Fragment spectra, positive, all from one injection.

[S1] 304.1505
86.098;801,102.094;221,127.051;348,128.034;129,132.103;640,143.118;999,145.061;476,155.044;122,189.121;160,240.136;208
Ion C12H22N3O6+, likely [M+H]+ of C12H21N3O6; structure open. Class: Polypeptides. Confidence 0.95. Observed at 0.8 min.
Possible structures for C12H21N3O6 [M+H]+ (probability): Asp-Gly-Leu, CC(C)CC(NC(=O)CNC(=O)C(N)CC(=O)O)C(=O)O, p=0.16; Asp-Gly-Ile, CCC(C)C(NC(=O)CNC(=O)C(N)CC(=O)O)C(=O)O, p=0.09; none of these, p=0.75
Peak assignments: 86.098 C5H12N+; 127.051 C5H7N2O2+; 128.034 C5H6NO3+; 132.103 C6H14NO2+; 143.118 C7H15N2O+; 145.061 C5H9N2O3+; 155.044 C6H7N2O3+

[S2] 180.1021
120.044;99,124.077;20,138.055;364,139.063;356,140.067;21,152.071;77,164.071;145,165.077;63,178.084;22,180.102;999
Ion C10H14NO2+, likely [M+H]+ of C10H13NO2; structure open. Confidence 0.90. Observed at 0.9 min.
Peak assignments: 120.044 C7H6NO+; 138.055 C7H8NO2+; 139.063 C7H9NO2+•; 152.071 C8H10NO2+; 164.071 C9H10NO2+; 180.102 precursor

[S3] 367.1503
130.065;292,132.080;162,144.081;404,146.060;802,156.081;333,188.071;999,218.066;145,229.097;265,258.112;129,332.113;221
C17H22N2O7, seen as [M+H]+. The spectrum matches 1-beta-D-Glucopyranosyl-L-tryptophan, NC(Cc1cn(C2OC(CO)C(O)C(O)C2O)c2ccccc12)C(=O)O (MSI level 2). A positional isomer or stereoisomer could give the same spectrum. Observed at 0.9 min.
Peak assignments: 130.065 C9H8N+ indolylmethyl (quinolinium); 132.080 C9H10N+; 144.081 C10H10N+; 146.060 C9H8NO+; 156.081 C11H10N+; 188.071 C11H10NO2+; 218.066 C8H12NO6+; 229.097 C13H13N2O2+; 258.112 C15H16NO3+; 332.113 C17H18NO6+

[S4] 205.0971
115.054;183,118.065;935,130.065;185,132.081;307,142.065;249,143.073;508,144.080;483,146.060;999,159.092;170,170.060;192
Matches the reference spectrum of Tryptophan. Formula C11H12N2O2, ion [M+H]+, structure NC(Cc1c[nH]c2ccccc12)C(=O)O. Observed at 0.9 min.
Peak assignments: 115.054 C9H7+; 118.065 C8H8N+ (*c1c[nH]c2ccccc12); 130.065 C9H8N+ indolylmethyl (quinolinium); 132.081 C9H10N+ (*Cc1c[nH]c2ccccc12); 142.065 C10H8N+; 143.073 C10H9N+•; 144.080 C10H10N+; 146.060 C9H8NO+; 159.092 C10H11N2+ tryptophan immonium; 170.060 C11H8NO+

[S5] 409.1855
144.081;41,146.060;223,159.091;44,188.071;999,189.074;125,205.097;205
Ion formula C22H25N4O4+; adduct and structure open. Class: Indoles and derivatives. Confidence 0.99. Observed at 0.9 min.
Possible structures for C11H12N2O2 [2M+H]+ (probability): Tryptophan, NC(Cc1c[nH]c2ccccc12)C(=O)O, p=0.30; none of these, p=0.70
Peak assignments: 144.081 C10H10N+; 146.060 C9H8NO+; 159.091 C10H11N2+; 188.071 C11H10NO2+; 205.097 C11H13N2O2+

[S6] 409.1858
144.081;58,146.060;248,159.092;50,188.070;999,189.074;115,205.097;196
Ion formula C22H25N4O4+; adduct and structure open. Confidence 0.99. Observed at 1.0 min.
Possible structures for C11H12N2O2 [2M+H]+ (probability): Tryptophan, NC(Cc1c[nH]c2ccccc12)C(=O)O, p=0.30; none of these, p=0.70
Peak assignments: 144.081 C10H10N+; 146.060 C9H8NO+; 159.092 C10H11N2+; 188.070 C11H10NO2+; 205.097 C11H13N2O2+

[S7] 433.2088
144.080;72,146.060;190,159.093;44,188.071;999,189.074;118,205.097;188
Ion C21H29N4O6+, likely [M+H]+ of C21H28N4O6; structure open. Confidence 0.98. Observed at 1.0 min.
Peak assignments: 144.080 C10H10N+; 146.060 C9H8NO+; 159.093 C10H11N2+; 188.071 C11H10NO2+; 205.097 C11H13N2O2+

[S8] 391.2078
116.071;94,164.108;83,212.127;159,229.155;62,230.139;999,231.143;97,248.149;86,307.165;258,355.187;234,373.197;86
Ion C17H31N2O8+, likely [M+H]+ of C17H30N2O8; structure open. Confidence 0.93. Observed at 1.0 min.
Possible structures for C17H30N2O8 [M+H]+ (probability): CC(C)CC(NCC(=O)C(O)C(O)C(O)CO)C(=O)N1CCCC1C(=O)O (in silico), p=0.17; CCC(C)C(NCC(=O)C(O)C(O)C(O)CO)C(=O)N1CCCC1C(=O)O (in silico), p=0.03; none of these, p=0.80
Peak assignments: 116.071 C5H10NO2+; 164.108 C10H14NO+; 229.155 C11H21N2O3+; 230.139 C11H20NO4+; 248.149 C11H22NO5+; 307.165 C16H23N2O4+; 355.187 C17H27N2O6+; 373.197 C17H29N2O7+

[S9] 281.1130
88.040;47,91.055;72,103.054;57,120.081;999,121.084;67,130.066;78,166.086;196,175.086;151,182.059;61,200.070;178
Level 3: C13H16N2O5 | [M+H]+ | Asp-Phe or isomer | NC(CC(=O)O)C(O)=NC(Cc1ccccc1)C(=O)O. Observed at 1.0 min.
Peak assignments: 88.040 C3H6NO2+; 91.055 C7H7+; 103.054 C8H7+; 120.081 C8H10N+; 130.066 C9H8N+; 166.086 C9H12NO2+; 175.086 C10H11N2O+

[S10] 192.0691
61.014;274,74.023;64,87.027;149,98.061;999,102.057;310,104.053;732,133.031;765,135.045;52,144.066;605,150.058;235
Unknown. Observed at 1.1 min.

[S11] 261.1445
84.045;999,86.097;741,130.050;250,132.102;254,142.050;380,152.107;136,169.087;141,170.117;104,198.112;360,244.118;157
[M+H]+ of C11H20N2O5: gamma-Glutamylleucine, CC(C)CC(NC(=O)CCC(N)C(=O)O)C(=O)O, or an isomer much like it. Confidence 0.91. Observed at 1.1 min.
Possible structures for C11H20N2O5 [M+H]+ (probability): gamma-Glutamylleucine, CC(C)CC(NC(=O)CCC(N)C(=O)O)C(=O)O, p=0.48; gamma-Glu-Ile, CCC(C)C(NC(=O)CCC(N)C(=O)O)C(=O)O, p=0.05; CC(C)CC(NC(CCC(N)=O)C(=O)O)C(=O)O, p=0.04; Glu-Leu, CC(C)CC(NC(=O)C(N)CCC(=O)O)C(=O)O, p=0.03; none of these, p=0.40
Peak assignments: 84.045 C4H6NO+; 86.097 C5H12N+; 130.050 C5H8NO3+; 132.102 C6H14NO2+; 142.050 C6H8NO3+; 152.107 C9H14NO+; 169.087 C9H13O3+; 198.112 C10H16NO3+; 244.118 C11H18NO5+

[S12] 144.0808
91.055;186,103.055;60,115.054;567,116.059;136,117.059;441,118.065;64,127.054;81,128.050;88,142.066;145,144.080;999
Ion formula C10H10N+; adduct and structure open. Confidence 1.00. Observed at 1.2 min.
Peak assignments: 91.055 C7H7+; 103.055 C8H7+; 115.054 C9H7+; 127.054 C10H7+; 128.050 C9H6N+; 144.080 precursor

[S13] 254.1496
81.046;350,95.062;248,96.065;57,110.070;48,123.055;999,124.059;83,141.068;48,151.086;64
Unknown. Observed at 1.4 min.

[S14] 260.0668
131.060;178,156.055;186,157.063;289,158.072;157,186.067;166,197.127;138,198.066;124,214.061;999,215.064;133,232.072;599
Ion C12H10N3O4+, likely [M+H]+ of C12H9N3O4; structure open. Confidence 0.98. Observed at 1.4 min.
Peak assignments: 131.060 C8H7N2+; 156.055 C9H6N3+; 158.072 C9H8N3+; 186.067 C10H8N3O+; 198.066 C11H8N3O+; 214.061 C11H8N3O2+; 232.072 C11H10N3O3+

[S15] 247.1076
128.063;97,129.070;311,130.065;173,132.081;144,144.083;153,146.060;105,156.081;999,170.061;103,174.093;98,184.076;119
Ion C13H15N2O3+, likely [M+H]+ of C13H14N2O3; structure open. Confidence 0.98. Observed at 1.4 min.
Possible structures for C13H14N2O3 [M+H]+ (probability): O=C(O)C1Cc2c([nH]c3ccccc23)C(CO)N1, p=0.38; 3-(2-acetyl-1H-indol-3-yl)-2-aminopropanoic acid, CC(=O)c1[nH]c2ccccc2c1CC(N)C(=O)O, p=0.04; 3-(3-acetylindol-3-yl)-2-aminopropanoic acid, CC(=O)C1(CC(N)C(=O)O)C=Nc2ccccc21, p=0.03; none of these, p=0.55
Peak assignments: 129.070 C10H9+; 130.065 C9H8N+; 132.081 C9H10N+; 146.060 C9H8NO+; 156.081 C11H10N+; 170.061 C11H8NO+; 184.076 C12H10NO+

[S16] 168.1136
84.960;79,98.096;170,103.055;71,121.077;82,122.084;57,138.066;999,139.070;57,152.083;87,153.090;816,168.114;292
Ion C8H14N3O+, likely [M+H]+ of C8H13N3O; structure open. Confidence 0.98. Observed at 1.5 min.
Peak assignments: 98.096 C6H12N+; 138.066 C6H8N3O+; 152.083 C7H10N3O+; 153.090 C7H11N3O+•; 168.114 precursor

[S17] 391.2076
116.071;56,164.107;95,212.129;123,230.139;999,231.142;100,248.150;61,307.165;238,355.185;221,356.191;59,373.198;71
Ion C17H31N2O8+, likely [M+H]+ of C17H30N2O8; structure open. Class: Carboxylic acids and derivatives. Confidence 0.94. Observed at 1.6 min.
Possible structures for C17H30N2O8 [M+H]+ (probability): CC(C)CC(NCC(=O)C(O)C(O)C(O)CO)C(=O)N1CCCC1C(=O)O (in silico), p=0.17; CCC(C)C(NCC(=O)C(O)C(O)C(O)CO)C(=O)N1CCCC1C(=O)O (in silico), p=0.03; none of these, p=0.80
Peak assignments: 116.071 C5H10NO2+; 164.107 C10H14NO+; 212.129 C11H18NO3+; 230.139 C11H20NO4+; 248.150 C11H22NO5+; 307.165 C16H23N2O4+; 373.198 C17H29N2O7+

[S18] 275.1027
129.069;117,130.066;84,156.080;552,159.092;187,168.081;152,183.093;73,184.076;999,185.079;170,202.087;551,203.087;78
Ion C14H15N2O4+; neutral C14H14N2O4, RDBE 9; structure open. Observed at 1.6 min.
Peak assignments: 129.069 C10H9+; 156.080 C11H10N+; 159.092 C10H11N2+; 168.081 C12H10N+; 183.093 C12H11N2+; 184.076 C12H10NO+; 202.087 C12H12NO2+

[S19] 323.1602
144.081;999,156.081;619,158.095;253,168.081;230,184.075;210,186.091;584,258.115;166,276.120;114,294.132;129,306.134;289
Ion C16H23N2O5+, likely [M+H]+ of C16H22N2O5; structure open. Confidence 0.96. Observed at 1.7 min.
Possible structures for C16H22N2O5 [M+H]+ (probability): OCC(O)C(O)C(O)C(O)C1NCCc2c1[nH]c1ccccc21 (in silico), p=0.06; NCCc1c(C2OC(CO)C(O)C(O)C2O)[nH]c2ccccc12 (in silico), p=0.04; none of these, p=0.90
Peak assignments: 144.081 C10H10N+; 156.081 C11H10N+; 168.081 C12H10N+; 306.134 C16H20NO5+

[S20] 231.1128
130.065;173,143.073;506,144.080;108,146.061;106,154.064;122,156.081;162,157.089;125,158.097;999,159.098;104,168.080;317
Putatively Tetrahydroharman-3-carboxylic acid (C13H14N2O2, [M+H]+): CC1NC(C(=O)O)Cc2c1[nH]c1ccccc21. Observed at 1.9 min.
Peak assignments: 130.065 C9H8N+ indolylmethyl (quinolinium); 143.073 C10H9N+•; 146.061 C9H8NO+; 154.064 C11H8N+; 156.081 C11H10N+; 157.089 C11H11N+•; 158.097 C11H12N+; 168.080 C12H10N+

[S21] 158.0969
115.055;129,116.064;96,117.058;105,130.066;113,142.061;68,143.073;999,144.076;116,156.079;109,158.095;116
Ion formula C11H12N+; adduct and structure open. Possibly formed in the source. Confidence 1.00. Observed at 1.9 min.
Peak assignments: 115.055 C9H7+; 117.058 C8H7N+•; 130.066 C9H8N+; 143.073 C10H9N+•; 158.095 precursor

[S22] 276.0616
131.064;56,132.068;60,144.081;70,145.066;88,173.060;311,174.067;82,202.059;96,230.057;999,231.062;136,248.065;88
Ion formula C12H10N3O5+; adduct and structure open. Confidence 0.96. Observed at 1.9 min.
Peak assignments: 144.081 C10H10N+; 173.060 C11H9O2+; 230.057 C11H8N3O3+

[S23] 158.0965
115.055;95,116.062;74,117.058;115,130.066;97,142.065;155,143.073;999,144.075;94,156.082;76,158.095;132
Ion formula C11H12N+; adduct and structure open. Possibly formed in the source. Confidence 1.00. Observed at 1.9 min.
Peak assignments: 115.055 C9H7+; 117.058 C8H7N+•; 130.066 C9H8N+; 142.065 C10H8N+; 143.073 C10H9N+•; 158.095 precursor

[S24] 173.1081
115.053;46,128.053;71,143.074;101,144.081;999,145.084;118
No confident match or formula. Observed at 2.3 min.

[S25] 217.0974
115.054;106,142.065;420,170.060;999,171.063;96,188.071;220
Ion formula C12H13N2O2+; adduct and structure open. Confidence 1.00. Observed at 2.6 min.
Peak assignments: 115.054 C9H7+; 142.065 C10H8N+; 170.060 C11H8NO+; 188.071 C11H10NO2+

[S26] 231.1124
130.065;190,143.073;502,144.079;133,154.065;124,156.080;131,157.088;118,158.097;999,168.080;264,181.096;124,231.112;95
Level 2: Tetrahydroharman-3-carboxylic acid | C13H14N2O2 | [M+H]+ | CC1NC(C(=O)O)Cc2c1[nH]c1ccccc21. Observed at 2.6 min.
Peak assignments: 130.065 C9H8N+ indolylmethyl (quinolinium); 143.073 C10H9N+•; 154.065 C11H8N+; 156.080 C11H10N+; 157.088 C11H11N+•; 158.097 C11H12N+; 231.112 precursor

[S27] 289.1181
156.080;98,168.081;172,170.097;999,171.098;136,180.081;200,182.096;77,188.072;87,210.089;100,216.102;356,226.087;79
Ion C15H17N2O4+, likely [M+H]+ of C15H16N2O4; structure open. Confidence 0.99. Observed at 2.7 min.
Possible structures for C15H16N2O4 [M+H]+ (probability): O=C(O)CCC1NC(C(=O)O)Cc2c1[nH]c1ccccc21, p=0.49; O=C(O)CCC1(C(=O)O)NCCc2c1[nH]c1ccccc21, p=0.09; none of these, p=0.42
Peak assignments: 168.081 C12H10N+; 170.097 C12H12N+; 180.081 C13H10N+; 182.096 C13H12N+; 210.089 C11H14O4+•; 216.102 C13H14NO2+; 226.087 C14H12NO2+

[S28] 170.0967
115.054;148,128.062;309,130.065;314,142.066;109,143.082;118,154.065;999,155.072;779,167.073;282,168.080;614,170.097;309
Ion formula C12H12N+; adduct and structure open. Confidence 1.00. Observed at 3.0 min.
Peak assignments: 115.054 C9H7+; 128.062 C10H8+•; 130.065 C9H8N+; 142.066 C10H8N+; 154.065 C11H8N+; 170.097 precursor

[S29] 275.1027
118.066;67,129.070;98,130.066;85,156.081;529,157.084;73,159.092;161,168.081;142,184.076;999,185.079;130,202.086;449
Level 4: C14H14N2O4 | [M+H]+. Observed at 3.1 min.
Peak assignments: 118.066 C8H8N+; 129.070 C10H9+; 130.066 C9H8N+; 156.081 C11H10N+; 159.092 C10H11N2+; 168.081 C12H10N+; 184.076 C12H10NO+; 202.086 C12H12NO2+

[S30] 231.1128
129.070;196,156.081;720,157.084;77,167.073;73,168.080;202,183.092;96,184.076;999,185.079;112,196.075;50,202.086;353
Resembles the [M+H]+ spectrum of a known compound (COC(=O)C1(C)NCCc2c1[nH]c1ccccc21, m/z 245.1285); the precursor differs by -CH2. That gives C13H14N2O2 ([M+H]+). Probably one CH2 fewer (demethylated form or lower homolog); the site is not known. The scaffold is a hypothesis. Observed at 3.1 min.
Peak assignments: 129.070 C10H9+; 156.081 C11H10N+; 168.080 C12H10N+; 184.076 C12H10NO+; 196.075 C13H10NO+; 202.086 C12H12NO2+

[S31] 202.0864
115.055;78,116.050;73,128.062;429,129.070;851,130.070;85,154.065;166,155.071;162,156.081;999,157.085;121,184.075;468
Precursor ion composition C12H12NO2+; no structure assigned. Co-elutes with S29, which gives this ion as a fragment: possibly formed in the source. Observed at 3.1 min.
Peak assignments: 115.055 C9H7+; 116.050 C8H6N+; 128.062 C10H8+•; 129.070 C10H9+; 154.065 C11H8N+; 156.081 C11H10N+; 184.075 C12H10NO+

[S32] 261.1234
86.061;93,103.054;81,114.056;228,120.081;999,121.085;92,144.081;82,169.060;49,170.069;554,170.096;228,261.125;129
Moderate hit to cyclo(Phe-4-Hyp), O=C1NC(Cc2ccccc2)C(=O)N2CC(O)CC12; C14H16N2O3 as [M+H]+. The formula is firmer than the structure. Observed at 3.1 min.
Peak assignments: 103.054 C8H7+; 114.056 C5H8NO2+; 120.081 C8H10N+; 144.081 C10H10N+; 170.069 C7H10N2O3+•; 261.125 precursor

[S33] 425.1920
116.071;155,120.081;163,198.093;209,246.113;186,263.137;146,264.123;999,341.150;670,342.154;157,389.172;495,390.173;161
Ion C20H29N2O8+, likely [M+H]+ of C20H28N2O8; structure open. Confidence 0.99. Observed at 3.1 min.
Possible structures for C20H28N2O8 [M+H]+ (probability): O=C(CNC(Cc1ccccc1)C(=O)N1CCCC1C(=O)O)C(O)C(O)C(O)CO (in silico), p=0.19; O=C(O)C1CCCN1C(=O)C(Cc1ccccc1)NCC1(O)OC(CO)C(O)C1O (in silico), p=0.04; none of these, p=0.77
Peak assignments: 116.071 C5H10NO2+; 120.081 C8H10N+; 246.113 C14H16NO3+; 264.123 C14H18NO4+; 341.150 C19H21N2O4+; 389.172 C20H25N2O6+

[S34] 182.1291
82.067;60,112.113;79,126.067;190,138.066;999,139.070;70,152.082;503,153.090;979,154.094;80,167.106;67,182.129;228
Ion C9H16N3O+, likely [M+H]+ of C9H15N3O; structure open. Confidence 0.99. Observed at 3.2 min.
Peak assignments: 112.113 C7H14N+; 126.067 C5H8N3O+; 138.066 C6H8N3O+; 152.082 C7H10N3O+; 153.090 C7H11N3O+•; 182.129 precursor

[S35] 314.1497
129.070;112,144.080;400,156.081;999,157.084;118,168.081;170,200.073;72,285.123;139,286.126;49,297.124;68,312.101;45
Ion C17H20N3O3+, likely [M+H]+ of C17H19N3O3; structure open. Confidence 0.92. Observed at 3.3 min.
Possible structures for C17H19N3O3 [M+H]+ (probability): CC1c2[nH]c3ccccc3c2CC2C(=O)N(CCO)CC(=O)N21, p=0.21; none of these, p=0.79
Peak assignments: 129.070 C10H9+; 144.080 C10H10N+; 156.081 C11H10N+; 168.081 C12H10N+; 285.123 C16H17N2O3+; 297.124 C17H17N2O3+

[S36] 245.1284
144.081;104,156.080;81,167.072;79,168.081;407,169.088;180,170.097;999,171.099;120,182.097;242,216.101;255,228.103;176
Ion C14H17N2O2+, likely [M+H]+ of C14H16N2O2; structure open. Confidence 0.99. Observed at 3.3 min.
Possible structures for C14H16N2O2 [M+H]+ (probability): O=C(O)CCC1NCCc2c1[nH]c1ccccc21, p=0.49; none of these, p=0.51
Peak assignments: 144.081 C10H10N+; 156.080 C11H10N+; 168.081 C12H10N+; 170.097 C12H12N+; 182.097 C13H12N+; 216.101 C13H14NO2+

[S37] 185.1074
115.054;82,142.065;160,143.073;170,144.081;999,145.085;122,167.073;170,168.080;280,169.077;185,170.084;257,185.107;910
Ion formula C12H13N2+; adduct and structure open. Confidence 1.00. Observed at 3.3 min.
Peak assignments: 115.054 C9H7+; 142.065 C10H8N+; 143.073 C10H9N+•; 144.081 C10H10N+; 167.073 C12H9N+•; 168.080 C12H10N+; 169.077 C11H9N2+; 170.084 C11H10N2+•; 185.107 precursor

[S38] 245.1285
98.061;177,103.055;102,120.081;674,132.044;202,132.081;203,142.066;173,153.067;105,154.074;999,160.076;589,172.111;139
Ion formula C14H17N2O2+; adduct and structure open. Confidence 1.00. Observed at 3.7 min.
Peak assignments: 98.061 C5H8NO+; 103.055 C8H7+; 120.081 C8H10N+; 132.044 C8H6NO+; 132.081 C9H10N+; 142.066 C10H8N+; 153.067 C7H9N2O2+; 154.074 C7H10N2O2+•; 160.076 C10H10NO+; 172.111 C12H14N+

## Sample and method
Source given for the study: food metagenome
MS platform: maXis
Extract: ethanol
Material: food and beverage
Method: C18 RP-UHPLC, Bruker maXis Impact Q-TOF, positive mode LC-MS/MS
Study: Global Foodomics dataset 3500
